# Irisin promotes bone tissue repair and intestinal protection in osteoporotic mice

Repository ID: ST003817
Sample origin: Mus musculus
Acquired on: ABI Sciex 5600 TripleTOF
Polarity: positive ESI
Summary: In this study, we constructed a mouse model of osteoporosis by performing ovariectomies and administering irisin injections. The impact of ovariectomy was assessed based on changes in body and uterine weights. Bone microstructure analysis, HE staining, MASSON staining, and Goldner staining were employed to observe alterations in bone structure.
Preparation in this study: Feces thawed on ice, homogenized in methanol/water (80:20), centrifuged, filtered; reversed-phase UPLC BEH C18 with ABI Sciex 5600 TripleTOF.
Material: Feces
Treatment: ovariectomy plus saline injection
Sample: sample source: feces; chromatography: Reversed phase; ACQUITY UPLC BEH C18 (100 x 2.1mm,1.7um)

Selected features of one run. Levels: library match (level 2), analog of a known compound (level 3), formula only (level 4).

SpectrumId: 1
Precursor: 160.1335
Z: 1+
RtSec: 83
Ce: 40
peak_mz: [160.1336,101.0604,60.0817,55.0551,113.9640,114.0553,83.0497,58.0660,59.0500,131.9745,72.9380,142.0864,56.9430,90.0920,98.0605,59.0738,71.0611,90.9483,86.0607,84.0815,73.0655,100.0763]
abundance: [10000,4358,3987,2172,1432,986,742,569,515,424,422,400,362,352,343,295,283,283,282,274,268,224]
ann: ["C8H18NO2+ precursor","C5H9O2+ (C3H9N lost)","C3H10N+","C4H7+",null,null,"C5H7O+ (C3H11NO lost)","C3H8N+","C3H7O+",null,null,null,null,"C4H12NO+ (C4H6O lost)","C5H8NO+ (C3H10O lost)",null,null,null,"C4H8NO+ (C4H10O lost)","C5H10N+ (C3H8O2 lost)","C4H9O+ (C4H9NO lost)","C5H10NO+ (C3H8O lost)"]
-> Ion formula C8H18NO2+; adduct and structure open. Confidence 1.00.

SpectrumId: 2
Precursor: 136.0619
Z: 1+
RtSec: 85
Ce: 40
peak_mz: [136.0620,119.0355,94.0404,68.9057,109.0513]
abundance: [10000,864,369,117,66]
ann: ["C5H6N5+ precursor","C5H3N4+ (NH3 lost)","C4H4N3+ (CH2N2 lost)",null,"C4H5N4+ (HCN lost)"]
-> Ion formula C5H6N5+; adduct and structure open. Confidence 1.00.

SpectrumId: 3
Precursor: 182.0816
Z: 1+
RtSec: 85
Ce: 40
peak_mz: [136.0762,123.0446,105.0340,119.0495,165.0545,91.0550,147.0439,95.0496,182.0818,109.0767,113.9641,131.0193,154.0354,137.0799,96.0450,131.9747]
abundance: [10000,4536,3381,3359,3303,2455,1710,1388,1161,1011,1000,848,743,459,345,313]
ann: ["C8H10NO+ (CH2O2 lost)","C7H7O2+ (C2H5NO lost)","C7H5O+ (C2H7NO2 lost)","C8H7O+ (CH5NO2 lost)","C9H9O3+ (NH3 lost)","C7H7+ (C2H5NO3 lost)","C9H7O2+ (H2O + NH3 lost)","C6H7O+ (C3H5NO2 lost)","C9H12NO3+ precursor",null,null,null,null,null,null,null]
-> Ion formula C9H12NO3+; adduct and structure open. Class: Carboxylic acids and derivatives. Confidence 1.00.

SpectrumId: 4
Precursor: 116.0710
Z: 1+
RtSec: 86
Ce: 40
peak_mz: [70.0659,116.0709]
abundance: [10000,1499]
ann: ["C4H8N+ pyrrolinium (proline/pyrrolidine immonium)","C5H10NO2+ precursor"]
-> [M+H]+ of C5H9NO2: Proline, O=C(O)C1CCCN1. Class: Carboxylic acids and derivatives. Confidence 0.91.
Chance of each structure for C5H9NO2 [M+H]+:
Proline, O=C(O)C1CCCN1 0.91
none of these 0.09

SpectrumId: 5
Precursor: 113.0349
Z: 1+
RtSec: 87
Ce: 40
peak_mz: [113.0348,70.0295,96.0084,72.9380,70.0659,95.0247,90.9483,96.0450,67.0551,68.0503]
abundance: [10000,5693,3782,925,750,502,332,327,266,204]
ann: ["C4H5N2O2+ precursor","C3H4NO+ (HNCO lost)","C4H2NO2+ (NH3 lost)",null,null,"C4H3N2O+ (H2O lost)",null,null,null,null]
-> Neutral formula C4H4N2O2 ([M+H]+); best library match Uracil, SMILES O=c1cc[nH]c(=O)[nH]1. Belongs to Organoheterocyclic compounds > Diazines.

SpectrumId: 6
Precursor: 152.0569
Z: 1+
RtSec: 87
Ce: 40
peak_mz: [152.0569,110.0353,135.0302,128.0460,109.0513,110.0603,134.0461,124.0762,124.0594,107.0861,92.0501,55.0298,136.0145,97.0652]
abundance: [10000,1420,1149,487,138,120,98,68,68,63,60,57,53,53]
ann: ["C5H6N5O+ precursor","C4H4N3O+ (CH2N2 lost)","C5H3N4O+ (NH3 lost)",null,"C4H5N4+ (HNCO lost)",null,"C5H4N5+ (H2O lost)",null,null,null,null,null,null,null]
-> C5H5N5O, seen as [M+H]+. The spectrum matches guanine, Nc1nc(=O)c2[nH]cnc2[nH]1 (MSI level 2). (Organoheterocyclic compounds / Imidazopyrimidines)

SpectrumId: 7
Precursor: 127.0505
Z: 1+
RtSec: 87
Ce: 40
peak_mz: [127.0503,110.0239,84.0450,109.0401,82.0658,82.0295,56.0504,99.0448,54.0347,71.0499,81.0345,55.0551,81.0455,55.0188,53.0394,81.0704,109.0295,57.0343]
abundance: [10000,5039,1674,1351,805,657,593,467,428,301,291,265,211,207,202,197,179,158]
ann: ["C5H7N2O2+ precursor","C5H4NO2+ (NH3 lost)","C4H6NO+ (HNCO lost)","C5H5N2O+ (H2O lost)",null,"C4H4NO+ (CH3NO lost)","C3H6N+ (C2HNO2 lost)",null,"C3H4N+ (C2H3NO2 lost)",null,null,null,"C4H5N2+ (CH2O2 lost)",null,null,null,null,null]
-> [M+H]+ of C5H6N2O2. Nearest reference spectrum Thymine, n1c(O)ncc(C)c1O; the fit is partial, so an isomer is as likely. (Organoheterocyclic compounds > Diazines)

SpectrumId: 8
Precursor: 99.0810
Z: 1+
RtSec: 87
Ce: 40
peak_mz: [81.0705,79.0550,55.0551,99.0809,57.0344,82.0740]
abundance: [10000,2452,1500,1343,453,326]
ann: ["C6H9+ (H2O lost)",null,"C4H7+ (C2H4O lost)","C6H11O+ precursor","C3H5O+ (C3H6 lost)",null]
-> Likely formula C6H10O ([M+H]+, ion C6H11O+). Confidence 0.79.
Chance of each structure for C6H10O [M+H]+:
Cyclohexanone, O=C1CCCCC1 0.18
3-methylcyclopentanone, CC1CCC(=O)C1 0.08
4-hexen-3-one, CC=CC(=O)CC 0.07
none of these 0.67

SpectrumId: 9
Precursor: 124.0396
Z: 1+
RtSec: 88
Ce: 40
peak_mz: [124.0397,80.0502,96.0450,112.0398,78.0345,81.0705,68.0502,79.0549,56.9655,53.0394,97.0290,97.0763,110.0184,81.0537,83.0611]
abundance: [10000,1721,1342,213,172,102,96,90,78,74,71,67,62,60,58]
ann: ["C6H6NO2+ precursor","C5H6N+ (CO2 lost)","C5H6NO+ (CO lost)",null,"C5H4N+ (CH2O2 lost)",null,"C4H6N+ (C2O2 lost)",null,null,"C4H5+ (C2HNO2 lost)",null,null,null,null,null]
-> Level 2: nicotinic acid | C6H5NO2 | [M+H]+ | O=C(O)c1cccnc1 Ambiguous: Isonicotinic acid (O=C(O)c1ccncc1) fits too. Belongs to Organoheterocyclic compounds > Pyridines and derivatives.

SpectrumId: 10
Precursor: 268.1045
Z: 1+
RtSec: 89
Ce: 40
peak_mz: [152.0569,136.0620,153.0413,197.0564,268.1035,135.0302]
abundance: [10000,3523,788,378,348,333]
ann: ["C5H6N5O+",null,"C5H5N4O2+",null,"C10H14N5O4+ precursor","C5H3N4O+"]
-> Tentative: 2'-Deoxyguanosine (C10H13N5O4, [M+H]+), Nc1nc2c(ncn2C2CC(O)C(CO)O2)c(=O)[nH]1, or a close isomer. Compound class: Nucleosides, nucleotides, and analogues / Purine nucleosides.

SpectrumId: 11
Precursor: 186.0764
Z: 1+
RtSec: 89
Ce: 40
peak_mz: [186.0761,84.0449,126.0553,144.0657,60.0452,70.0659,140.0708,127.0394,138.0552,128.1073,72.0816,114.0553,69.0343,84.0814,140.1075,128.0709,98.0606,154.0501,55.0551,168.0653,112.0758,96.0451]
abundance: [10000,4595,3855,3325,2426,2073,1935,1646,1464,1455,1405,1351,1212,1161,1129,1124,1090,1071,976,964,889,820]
ann: ["C8H12NO4+ precursor","C4H6NO+","C6H8NO2+ (C2H4O2 lost)","C6H10NO3+ (C2H2O lost)","C2H6NO+","C4H8N+","C7H10NO2+ (CH2O2 lost)","C6H7O3+ (C2H5NO lost)","C7H8NO2+ (CH4O2 lost)",null,"C4H10N+","C5H8NO2+ (C3H4O2 lost)","C4H5O+","C5H10N+",null,"C6H10NO2+ (C2H2O2 lost)","C5H8NO+ (C3H4O3 lost)","C7H8NO3+ (CH4O lost)","C4H7+","C8H10NO3+ (H2O lost)","C6H10NO+ (C2H2O3 lost)","C5H6NO+ (C3H6O3 lost)"]
-> Ion formula C8H12NO4+; adduct and structure open. Confidence 0.99.
Chance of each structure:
CC(=O)NC1C2OCC(O2)C(O)C1O as [M+H-H2O]+ 0.06
CC1=NC2C(O1)OC(CO)C(O)C2O as [M+H-H2O]+ 0.04
CC(=O)NC1=CC(O)C(CO)OC1O as [M+H-H2O]+ 0.03
CC(=O)NC1C2OCC(O2)C2OC12 as [M+H]+ 0.03
none of these 0.84

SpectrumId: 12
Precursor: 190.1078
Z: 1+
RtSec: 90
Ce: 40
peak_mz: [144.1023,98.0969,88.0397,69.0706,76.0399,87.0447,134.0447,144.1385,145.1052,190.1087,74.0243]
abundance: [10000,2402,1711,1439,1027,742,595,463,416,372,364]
ann: ["C7H14NO2+ (CH2O2 lost)","C6H12N+ (C2H4O4 lost)","C3H6NO2+","C5H9+","C2H6NO2+","C4H7O2+","C4H8NO4+ (C4H8 lost)",null,null,"C8H16NO4+ precursor",null]
-> Ion formula C8H16NO4+; adduct and structure open. Class: Carboxylic acids and derivatives. Confidence 1.00.

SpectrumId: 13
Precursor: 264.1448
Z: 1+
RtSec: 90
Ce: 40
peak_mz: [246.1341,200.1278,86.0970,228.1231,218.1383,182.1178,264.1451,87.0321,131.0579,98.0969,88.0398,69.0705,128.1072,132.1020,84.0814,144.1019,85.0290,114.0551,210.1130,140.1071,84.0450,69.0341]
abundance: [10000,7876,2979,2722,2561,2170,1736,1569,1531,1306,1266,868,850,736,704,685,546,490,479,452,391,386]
ann: ["C11H20NO5+ (H2O lost)",null,"C5H12N+","C11H18NO4+ (2 H2O lost)",null,"C10H16NO2+ (CH6O4 lost)","C11H22NO6+ precursor",null,null,"C6H12N+","C3H6NO2+","C5H9+","C7H14NO+","C6H14NO2+","C5H10N+","C7H14NO2+","C4H5O2+","C5H8NO2+","C11H16NO3+ (3 H2O lost)","C8H14NO+",null,null]
-> Likely formula C11H21NO6 ([M+H]+, ion C11H22NO6+). Class: Carboxylic acids and derivatives. Confidence 0.96.
Chance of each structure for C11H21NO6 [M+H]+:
CC(C)CC(NCC(=O)C(O)C(O)CO)C(=O)O 0.19
CC(C)CC(NCC1(O)OCC(O)C1O)C(=O)O (in silico) 0.06
none of these 0.75

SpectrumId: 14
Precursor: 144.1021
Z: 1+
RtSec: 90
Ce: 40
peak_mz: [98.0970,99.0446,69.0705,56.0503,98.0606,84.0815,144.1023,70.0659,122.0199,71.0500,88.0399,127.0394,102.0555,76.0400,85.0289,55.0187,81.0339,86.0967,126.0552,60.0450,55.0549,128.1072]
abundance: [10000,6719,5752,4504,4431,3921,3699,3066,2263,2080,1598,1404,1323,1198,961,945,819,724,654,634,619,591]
ann: ["C6H12N+ (CH2O2 lost)","C5H7O2+ (C2H7N lost)","C5H9+ (C2H5NO2 lost)","C3H6N+ (C4H8O2 lost)","C5H8NO+ (C2H6O lost)","C5H10N+ (C2H4O2 lost)","C7H14NO2+ precursor","C4H8N+ (C3H6O2 lost)",null,"C4H7O+ (C3H7NO lost)","C3H6NO2+ (C4H8 lost)",null,"C4H8NO2+ (C3H6 lost)","C2H6NO2+ (C5H8 lost)","C4H5O2+ (C3H9N lost)","C3H3O+ (C4H11NO lost)","C5H5O+ (C2H9NO lost)","C5H12N+ (C2H2O2 lost)",null,"C2H6NO+ (C5H8O lost)","C4H7+ (C3H7NO2 lost)",null]
-> Ion formula C7H14NO2+; adduct and structure open. Class: Carboxylic acids and derivatives. Confidence 1.00.

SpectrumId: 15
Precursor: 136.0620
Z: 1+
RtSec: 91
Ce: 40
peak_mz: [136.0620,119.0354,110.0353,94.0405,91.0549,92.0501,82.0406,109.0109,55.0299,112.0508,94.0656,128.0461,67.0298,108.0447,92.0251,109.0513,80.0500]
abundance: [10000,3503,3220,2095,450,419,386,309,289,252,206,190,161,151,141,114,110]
ann: ["C5H6N5+ precursor","C5H3N4+ (NH3 lost)",null,"C4H4N3+ (CH2N2 lost)",null,null,"C3H4N3+ (C2H2N2 lost)",null,"C2H3N2+ (C3H3N3 lost)",null,null,null,"C3H3N2+ (C2H3N3 lost)",null,"C4H2N3+ (CH4N2 lost)",null,null]
-> Ion formula C5H6N5+; adduct and structure open. Class: Imidazopyrimidines. Confidence 1.00.

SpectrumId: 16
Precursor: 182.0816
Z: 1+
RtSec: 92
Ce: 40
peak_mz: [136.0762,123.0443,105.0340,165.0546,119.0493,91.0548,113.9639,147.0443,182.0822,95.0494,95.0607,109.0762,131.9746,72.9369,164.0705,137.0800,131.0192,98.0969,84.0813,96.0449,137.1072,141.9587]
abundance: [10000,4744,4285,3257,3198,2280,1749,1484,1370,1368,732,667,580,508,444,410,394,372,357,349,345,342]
ann: ["C8H10NO+ (CH2O2 lost)","C7H7O2+ (C2H5NO lost)",null,"C9H9O3+ (NH3 lost)","C8H7O+ (CH5NO2 lost)","C7H7+ (C2H5NO3 lost)",null,"C9H7O2+ (H2O + NH3 lost)","C9H12NO3+ precursor","C6H7O+ (C3H5NO2 lost)",null,null,null,null,null,null,null,null,null,null,null,null]
-> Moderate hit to Tyrosine, c1cc(O)ccc1CC(N)C(=O)O; C9H11NO3 as [M+H]+. The formula is firmer than the structure. Compound class: Organic acids and derivatives / Carboxylic acids and derivatives.

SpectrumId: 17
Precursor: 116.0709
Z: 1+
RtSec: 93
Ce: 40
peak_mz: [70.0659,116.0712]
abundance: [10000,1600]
ann: ["C4H8N+ pyrrolinium (proline/pyrrolidine immonium)","C5H10NO2+ precursor"]
-> [M+H]+ of C5H9NO2: Proline, O=C(O)C1CCCN1. Class: Carboxylic acids and derivatives. Confidence 0.91.
Chance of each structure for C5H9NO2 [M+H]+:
Proline, O=C(O)C1CCCN1 0.91
none of these 0.09

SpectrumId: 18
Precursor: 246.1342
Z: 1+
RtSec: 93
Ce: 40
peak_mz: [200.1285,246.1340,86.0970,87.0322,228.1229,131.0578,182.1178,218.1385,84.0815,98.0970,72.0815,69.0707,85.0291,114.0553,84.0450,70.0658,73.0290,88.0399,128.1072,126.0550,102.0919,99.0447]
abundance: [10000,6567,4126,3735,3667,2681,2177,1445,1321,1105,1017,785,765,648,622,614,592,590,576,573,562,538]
ann: ["C10H18NO3+ (CH2O2 lost)","C11H20NO5+ precursor","C5H12N+",null,"C11H18NO4+ (H2O lost)",null,"C10H16NO2+ (CH2O2 + H2O lost)","C10H20NO4+ (CO lost)","C5H10N+","C6H12N+","C4H10N+","C5H9+","C4H5O2+","C5H8NO2+","C4H6NO+","C4H8N+","C3H5O2+","C3H6NO2+","C7H14NO+","C6H8NO2+","C5H12NO+","C5H7O2+"]
-> Ion formula C11H20NO5+; adduct and structure open. Class: Carboxylic acids and derivatives. Confidence 1.00.

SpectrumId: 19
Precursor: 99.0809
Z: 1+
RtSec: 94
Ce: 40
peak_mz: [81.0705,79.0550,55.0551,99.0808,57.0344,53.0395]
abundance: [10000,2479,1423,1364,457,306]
ann: ["C6H9+ (H2O lost)",null,"C4H7+ (C2H4O lost)","C6H11O+ precursor","C3H5O+ (C3H6 lost)",null]
-> Likely formula C6H10O ([M+H]+, ion C6H11O+). Confidence 0.79.
Chance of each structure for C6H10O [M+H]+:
Cyclohexanone, O=C1CCCCC1 0.18
3-methylcyclopentanone, CC1CCC(=O)C1 0.08
4-hexen-3-one, CC=CC(=O)CC 0.07
none of these 0.67

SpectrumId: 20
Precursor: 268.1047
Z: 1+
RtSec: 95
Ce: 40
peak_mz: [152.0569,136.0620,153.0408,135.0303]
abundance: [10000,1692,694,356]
ann: ["C5H6N5O+ protonated guanine",null,"C5H5N4O2+","C5H3N4O+"]
-> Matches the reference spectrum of 2'-Deoxyguanosine. Formula C10H13N5O4, ion [M+H]+, structure Nc1nc2c(ncn2C2CC(O)C(CO)O2)c(=O)[nH]1. Isomers are not excluded. Compound class: Nucleosides, nucleotides, and analogues / Purine nucleosides.

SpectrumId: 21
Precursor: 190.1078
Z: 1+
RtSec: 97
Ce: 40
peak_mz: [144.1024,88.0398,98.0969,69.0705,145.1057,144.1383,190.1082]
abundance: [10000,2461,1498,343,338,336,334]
ann: ["C7H14NO2+ (CH2O2 lost)","C3H6NO2+","C6H12N+ (C2H4O4 lost)",null,null,null,"C8H16NO4+ precursor"]
-> Ion formula C8H16NO4+; adduct and structure open. Class: Carboxylic acids and derivatives. Confidence 1.00.

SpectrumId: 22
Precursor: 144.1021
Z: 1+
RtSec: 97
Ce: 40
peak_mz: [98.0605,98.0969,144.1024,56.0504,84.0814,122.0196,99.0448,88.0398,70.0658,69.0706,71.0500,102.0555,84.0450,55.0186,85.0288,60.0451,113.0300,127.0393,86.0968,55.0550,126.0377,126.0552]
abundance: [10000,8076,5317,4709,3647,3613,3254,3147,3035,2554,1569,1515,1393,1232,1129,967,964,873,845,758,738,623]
ann: ["C5H8NO+ (C2H6O lost)","C6H12N+ (CH2O2 lost)","C7H14NO2+ precursor","C3H6N+ (C4H8O2 lost)","C5H10N+ (C2H4O2 lost)",null,"C5H7O2+ (C2H7N lost)","C3H6NO2+ (C4H8 lost)","C4H8N+ (C3H6O2 lost)","C5H9+ (C2H5NO2 lost)","C4H7O+ (C3H7NO lost)","C4H8NO2+ (C3H6 lost)","C4H6NO+ (C3H8O lost)","C3H3O+ (C4H11NO lost)","C4H5O2+ (C3H9N lost)","C2H6NO+ (C5H8O lost)",null,null,"C5H12N+ (C2H2O2 lost)","C4H7+ (C3H7NO2 lost)",null,null]
-> Ion formula C7H14NO2+; adduct and structure open. Confidence 0.99.

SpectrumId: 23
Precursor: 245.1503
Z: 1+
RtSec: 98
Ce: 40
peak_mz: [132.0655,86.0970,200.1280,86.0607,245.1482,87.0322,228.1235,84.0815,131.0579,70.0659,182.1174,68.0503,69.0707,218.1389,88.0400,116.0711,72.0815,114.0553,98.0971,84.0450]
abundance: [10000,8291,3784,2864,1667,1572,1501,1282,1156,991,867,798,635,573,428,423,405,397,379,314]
ann: ["C5H10NO3+","C5H12N+","C10H18NO3+ (CH3NO lost)","C4H8NO+","C11H21N2O4+ precursor",null,"C11H18NO4+ (NH3 lost)","C5H10N+",null,"C4H8N+","C10H16NO2+ (CH5NO2 lost)","C4H6N+","C5H9+","C10H20NO4+ (HCN lost)","C3H6NO2+","C5H10NO2+","C4H10N+",null,null,null]
-> Likely formula C11H20N2O4 ([M+H]+, ion C11H21N2O4+). Class: Carboxylic acids and derivatives. Confidence 0.94.
Chance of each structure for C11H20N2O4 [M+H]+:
isoleucyl-hydroxyproline, CCC(C)C(N)C(=O)N1CC(O)CC1C(=O)O 0.10
CC(C)CC(N)C(=O)N1CC(O)CC1C(=O)O 0.10
none of these 0.80

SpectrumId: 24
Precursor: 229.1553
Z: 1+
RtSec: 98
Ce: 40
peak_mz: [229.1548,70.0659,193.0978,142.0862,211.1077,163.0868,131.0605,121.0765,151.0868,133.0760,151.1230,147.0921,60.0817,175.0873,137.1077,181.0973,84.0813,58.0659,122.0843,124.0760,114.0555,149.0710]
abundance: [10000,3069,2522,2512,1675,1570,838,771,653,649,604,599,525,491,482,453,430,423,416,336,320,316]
ann: ["C11H21N2O3+ precursor","C4H8N+",null,"C7H12NO2+ (C4H9NO lost)",null,"C9H11N2O+ (C2H10O2 lost)","C8H7N2+ (C3H14O3 lost)","C7H9N2+","C8H11N2O+ (C3H10O2 lost)","C8H9N2+ (C3H12O3 lost)","C9H15N2+ (C2H6O3 lost)","C9H11N2+ (C2H10O3 lost)","C3H10N+",null,"C8H13N2+ (C3H8O3 lost)","C9H13N2O2+ (C2H8O lost)","C5H10N+","C3H8N+","C7H10N2+•","C7H10NO+","C5H8NO2+","C8H9N2O+ (C3H12O2 lost)"]
-> Ion formula C11H21N2O3+; adduct and structure open. Confidence 0.94.

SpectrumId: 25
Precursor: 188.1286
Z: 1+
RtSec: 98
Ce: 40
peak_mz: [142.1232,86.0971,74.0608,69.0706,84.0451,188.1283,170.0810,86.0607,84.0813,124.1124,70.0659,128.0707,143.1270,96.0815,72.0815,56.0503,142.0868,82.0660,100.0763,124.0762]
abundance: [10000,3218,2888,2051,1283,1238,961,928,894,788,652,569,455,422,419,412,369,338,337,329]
ann: ["C8H16NO+ (CH2O2 lost)","C5H12N+","C3H8NO+","C5H9+","C4H6NO+","C9H18NO3+ precursor",null,"C4H8NO+","C5H10N+",null,"C4H8N+","C6H10NO2+ (C3H8O lost)",null,null,"C4H10N+","C3H6N+","C7H12NO2+ (C2H6O lost)",null,"C5H10NO+ (C4H8O2 lost)","C7H10NO+ (C2H8O2 lost)"]
-> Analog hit: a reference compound | CCC(=O)NC(C(=O)O)C(C)C | [M+H]+ | delta +14.0157 | +CH2. That gives C9H17NO3 ([M+H]+). Treat the relationship as a lead only.
